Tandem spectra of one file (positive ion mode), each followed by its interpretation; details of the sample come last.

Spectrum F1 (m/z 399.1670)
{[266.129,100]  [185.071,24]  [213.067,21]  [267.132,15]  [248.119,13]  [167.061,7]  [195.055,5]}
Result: Ion C20H23N4O5+, likely [M+H]+ of C20H22N4O5; structure open. Confidence 0.98. Eluted at 240 s.
Peak formulas, by exact mass: 266.129 C16H16N3O+; 248.119 C16H14N3+; 213.067 C12H9N2O2+; 195.055 C12H7N2O+; 185.071 C11H9N2O+; 167.061 C11H7N2+
Candidates for C20H22N4O5 [M+H]+, with the chance of each: CC(C)C(NC(=O)c1cc2c(cn1)[nH]c1ccccc12)C(=O)NC(CO)C(=O)O (in silico) 0.21; not listed 0.79

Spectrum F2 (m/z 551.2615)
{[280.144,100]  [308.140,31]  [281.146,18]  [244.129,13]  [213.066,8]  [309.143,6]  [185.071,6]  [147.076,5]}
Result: Ion C28H35N6O6+, likely [M+H]+ of C28H34N6O6; structure open. Class: Carboxylic acids and derivatives. Confidence 0.95. Eluted at 248 s.
Peak formulas, by exact mass: 308.140 C18H18N3O2+; 280.144 C17H18N3O+; 213.066 C12H9N2O2+; 185.071 C11H9N2O+

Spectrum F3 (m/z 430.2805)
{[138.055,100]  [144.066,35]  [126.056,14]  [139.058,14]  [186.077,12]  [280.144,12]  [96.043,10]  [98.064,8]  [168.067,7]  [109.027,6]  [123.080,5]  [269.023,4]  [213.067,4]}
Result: The ion is C22H40NO7+. Class: Organooxygen compounds. Confidence 0.99. Eluted at 258 s.
Peak formulas, by exact mass: 186.077 C8H12NO4+; 168.067 C8H10NO3+; 144.066 C6H10NO3+; 138.055 C7H8NO2+; 126.056 C6H8NO2+; 123.080 C8H11O+
Candidates for C22H41NO8 [M+H-H2O]+, with the chance of each: CCCCCCCCCCCC(O)CC(=O)OC1C(O)C(CO)OC(O)C1NC(C)=O 0.09; not listed 0.91

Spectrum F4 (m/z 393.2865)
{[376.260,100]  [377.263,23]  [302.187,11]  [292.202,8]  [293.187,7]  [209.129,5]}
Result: The ion is C21H37N4O3+. Class: Benzene and substituted derivatives. Confidence 0.97. Eluted at 269 s.
Peak formulas, by exact mass: 376.260 C21H34N3O3+ (NH3 lost); 293.187 C16H25N2O3+; 292.202 C16H26N3O2+; 209.129 C11H17N2O2+

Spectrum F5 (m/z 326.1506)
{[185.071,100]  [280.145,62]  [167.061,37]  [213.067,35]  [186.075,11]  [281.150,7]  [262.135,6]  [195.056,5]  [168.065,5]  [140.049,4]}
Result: Ion C18H20N3O3+, likely [M+H]+ of C18H19N3O3; structure open. Confidence 0.99. Eluted at 282 s.
Peak formulas, by exact mass: 280.145 C17H18N3O+ (CH2O2 lost); 262.135 C17H16N3+ (CH2O2 + H2O lost); 213.067 C12H9N2O2+; 195.056 C12H7N2O+; 185.071 C11H9N2O+; 167.061 C11H7N2+; 140.049 C10H6N+
Candidates for C18H19N3O3 [M+H]+, with the chance of each: CCC(C)C(NC(=O)c1cc2c(cn1)[nH]c1ccccc12)C(=O)O 0.12; CCC(C)C(NC(=O)c1nccc2c1[nH]c1ccccc12)C(=O)O (in silico) 0.09; CC(C)CC(NC(=O)c1cc2c(cn1)[nH]c1ccccc12)C(=O)O 0.05; not listed 0.74

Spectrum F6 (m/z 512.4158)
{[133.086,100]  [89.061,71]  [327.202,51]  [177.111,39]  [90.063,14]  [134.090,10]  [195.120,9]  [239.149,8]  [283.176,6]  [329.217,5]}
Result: Ion C26H58NO8+, likely [M+NH4]+ of C26H54O8; structure open. Class: Organooxygen compounds. Confidence 0.92. Eluted at 336 s.
Peak formulas, by exact mass: 327.202 C14H31O8+; 283.176 C12H27O7+; 239.149 C10H23O6+; 133.086 C6H13O3+; 89.061 C4H9O2+
Candidates for C26H54O8 [M+NH4]+, with the chance of each: Dodecylheptaglycol, CCCCCCCCCCCCOCCOCCOCCOCCOCCOCCOCCO 0.38; CCCCCCCCCCC(C)OCCOCCOCCOCCOCCOCCOCCO (in silico) 0.04; CCCCCCCC(CCCC)OCCOCCOCCOCCOCCOCCOCCO 0.04; not listed 0.54

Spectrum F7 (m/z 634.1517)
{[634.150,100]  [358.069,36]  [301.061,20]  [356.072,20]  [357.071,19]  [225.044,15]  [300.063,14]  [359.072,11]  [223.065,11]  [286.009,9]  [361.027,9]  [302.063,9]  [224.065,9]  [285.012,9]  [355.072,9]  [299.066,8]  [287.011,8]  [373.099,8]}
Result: Unassigned. Eluted at 400 s.

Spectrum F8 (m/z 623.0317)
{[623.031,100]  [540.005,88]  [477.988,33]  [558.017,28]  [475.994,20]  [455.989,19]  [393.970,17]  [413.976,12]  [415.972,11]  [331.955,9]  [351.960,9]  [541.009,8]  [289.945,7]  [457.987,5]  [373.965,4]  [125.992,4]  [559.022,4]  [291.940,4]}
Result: Unknown. Eluted at 416 s.

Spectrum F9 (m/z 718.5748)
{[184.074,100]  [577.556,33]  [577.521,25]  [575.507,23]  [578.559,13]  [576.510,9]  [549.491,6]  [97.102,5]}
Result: The ion is C40H81NO7P+. Class: Glycerophospholipids. Confidence 0.92. Eluted at 417 s.
Peak formulas, by exact mass: 577.556 C38H73O3+; 577.521 C37H69O4+; 575.507 C37H67O4+; 549.491 C35H65O4+; 184.074 C5H15NO4P+; 97.102 C7H13+

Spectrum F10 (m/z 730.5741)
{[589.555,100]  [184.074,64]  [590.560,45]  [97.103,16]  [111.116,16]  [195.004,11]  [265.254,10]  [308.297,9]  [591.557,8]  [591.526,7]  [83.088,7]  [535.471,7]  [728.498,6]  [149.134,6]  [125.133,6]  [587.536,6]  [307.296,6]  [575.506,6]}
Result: The ion is C41H81NO7P+. Class: Glycerophospholipids. Confidence 0.99. Eluted at 417 s.
Peak formulas, by exact mass: 589.555 C39H73O3+; 575.506 C37H67O4+; 308.297 C20H38NO+; 265.254 C18H33O+; 184.074 C5H15NO4P+; 125.133 C9H17+; 111.116 C8H15+

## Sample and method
Organism: Escherichia coli
Acquired on: impact HD
Strain: BL21
Genotype: carries pCap05 vector with Akkermansia BGC
Extract: methanol-water (4:1)
Study: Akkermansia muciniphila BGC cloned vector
Tags: Gut microbiome, Akkermansia muciniphila
